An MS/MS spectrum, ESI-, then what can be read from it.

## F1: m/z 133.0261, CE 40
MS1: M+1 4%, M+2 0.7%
strong (>30%): 89.0363 [C2H5N2O2-]
medium (5-30%): 71.0128 115.0025 115.0162 [C3H3N2O3-] 133.0262 [C3H5N2O4- precursor]
weak (<5%): 73.0053 120.8947
Result: The ion is C3H5N2O4-. It comes off at 695 s.

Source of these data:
Instrument: Thermo Q Exactive Orbitrap
Preparation in this study: DMEM plus 10% FBS, with or without 0.2 mM hydrogen peroxide for 30 min, frozen, extracted with methanol plus amino acid internal standards, dried, reconstituted. ZIC-pHILIC column, Q Exactive Orbitrap.
Material: DMEM with 10% fetal bovine serum
Run type: medium control
Treatment: untreated
This injection: group: NT; chromatography: HILIC; SeQuant ZIC-pHILIC 5um polymer, 150x2.1mm
Project: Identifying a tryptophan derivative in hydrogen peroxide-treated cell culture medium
